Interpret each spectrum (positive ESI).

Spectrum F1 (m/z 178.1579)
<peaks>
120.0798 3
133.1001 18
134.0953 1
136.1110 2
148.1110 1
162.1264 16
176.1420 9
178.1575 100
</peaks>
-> C12H20N+; most likely C12H19N as [M+H]+. No structure assigned. Likely class: Benzene and substituted derivatives. Estimated probability 0.98. It comes off at 16.6 min.
Annotated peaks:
  m/z 120.0798 C8H10N+ (loss of C4H10)
  m/z 133.1001 C10H13+ (loss of C2H7N)
  m/z 134.0953 C9H12N+ (loss of C3H8)
  m/z 136.1110 C9H14N+ (loss of C3H6)
  m/z 148.1110 C10H14N+ (loss of C2H6)
  m/z 162.1264 C11H16N+ (loss of CH4)
  m/z 178.1575 C12H20N+ precursor
Structure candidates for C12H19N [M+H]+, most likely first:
  2,6-Diisopropylaniline, CC(C)c1cccc(C(C)C)c1N (31%)
  none of these (69%)

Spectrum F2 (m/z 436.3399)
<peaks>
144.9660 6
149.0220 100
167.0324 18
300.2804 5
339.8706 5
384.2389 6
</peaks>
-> Composition C26H46NO4+; not identified further. Estimated probability 0.91. It comes off at 16.7 min.
Annotated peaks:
  m/z 149.0220 C8H5O3+
  m/z 167.0324 C8H7O4+
Structure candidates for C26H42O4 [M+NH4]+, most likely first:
  Dinonyl phthalate, CCCCCCCCCOC(=O)c1ccccc1C(=O)OCCCCCCCCC (16%)
  2-octadecoxycarbonylbenzoic acid, CCCCCCCCCCCCCCCCCCOC(=O)c1ccccc1C(=O)O (8%)
  Octyl decyl phthalate, CCCCCCCCCCOC(=O)c1ccccc1C(=O)OCCCCCCCC (6%)
  2-(16-methylheptadecan-7-yloxycarbonyl)benzoic acid, CCCCCCC(CCCCCCCCC(C)C)OC(=O)c1ccccc1C(=O)O (5%)
  2-(11-methylheptadecoxycarbonyl)benzoic acid, CCCCCCC(C)CCCCCCCCCCOC(=O)c1ccccc1C(=O)O (3%)
  none of these (62%)

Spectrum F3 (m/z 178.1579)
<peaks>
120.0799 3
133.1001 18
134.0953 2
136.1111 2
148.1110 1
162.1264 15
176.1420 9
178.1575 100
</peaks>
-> C12H20N+; most likely C12H19N as [M+H]+. No structure assigned. Likely class: Benzene and substituted derivatives. Estimated probability 0.98. It comes off at 16.7 min.
Annotated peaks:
  m/z 120.0799 C8H10N+ (loss of C4H10)
  m/z 133.1001 C10H13+ (loss of C2H7N)
  m/z 134.0953 C9H12N+ (loss of C3H8)
  m/z 136.1111 C9H14N+ (loss of C3H6)
  m/z 148.1110 C10H14N+ (loss of C2H6)
  m/z 162.1264 C11H16N+ (loss of CH4)
  m/z 178.1575 C12H20N+ precursor
Structure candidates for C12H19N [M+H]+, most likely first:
  2,6-Diisopropylaniline, CC(C)c1cccc(C(C)C)c1N (31%)
  none of these (69%)

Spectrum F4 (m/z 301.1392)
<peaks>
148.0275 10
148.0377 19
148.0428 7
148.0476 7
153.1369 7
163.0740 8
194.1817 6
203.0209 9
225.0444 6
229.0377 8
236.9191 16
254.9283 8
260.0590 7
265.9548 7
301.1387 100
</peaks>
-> Unassigned. It comes off at 16.8 min.

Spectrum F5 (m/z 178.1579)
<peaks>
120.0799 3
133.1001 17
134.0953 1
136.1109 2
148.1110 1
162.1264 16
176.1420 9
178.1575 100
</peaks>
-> C12H20N+; most likely C12H19N as [M+H]+. No structure assigned. Estimated probability 0.98. It comes off at 16.9 min.
Annotated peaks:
  m/z 120.0799 C8H10N+ (loss of C4H10)
  m/z 133.1001 C10H13+ (loss of C2H7N)
  m/z 134.0953 C9H12N+ (loss of C3H8)
  m/z 136.1109 C9H14N+ (loss of C3H6)
  m/z 148.1110 C10H14N+ (loss of C2H6)
  m/z 162.1264 C11H16N+ (loss of CH4)
  m/z 178.1575 C12H20N+ precursor
Structure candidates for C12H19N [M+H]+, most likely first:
  2,6-Diisopropylaniline, CC(C)c1cccc(C(C)C)c1N (31%)
  none of these (69%)

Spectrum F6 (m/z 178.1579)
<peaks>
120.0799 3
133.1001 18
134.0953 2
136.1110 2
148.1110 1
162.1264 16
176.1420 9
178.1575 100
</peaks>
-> C12H20N+; most likely C12H19N as [M+H]+. No structure assigned. Likely class: Benzene and substituted derivatives. Estimated probability 0.98. It comes off at 17.0 min.
Annotated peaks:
  m/z 120.0799 C8H10N+ (loss of C4H10)
  m/z 133.1001 C10H13+ (loss of C2H7N)
  m/z 134.0953 C9H12N+ (loss of C3H8)
  m/z 136.1110 C9H14N+ (loss of C3H6)
  m/z 148.1110 C10H14N+ (loss of C2H6)
  m/z 162.1264 C11H16N+ (loss of CH4)
  m/z 178.1575 C12H20N+ precursor
Structure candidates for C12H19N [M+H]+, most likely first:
  2,6-Diisopropylaniline, CC(C)c1cccc(C(C)C)c1N (31%)
  none of these (69%)

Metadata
Listed for the study as a whole: Synechococcus, environmental samples
Instrument: Orbitrap Fusion
Preparation in this study: Solid-phase extraction (PPL) of marine DOM; LC-MS/MS in positive mode on an Orbitrap Fusion.
This injection: method: positive mode MS2, Orbitrap Fusion; material: marine DOM (PPL extract)
Dataset: DOM Interlab-LCMS 2021 - lab20
Accession: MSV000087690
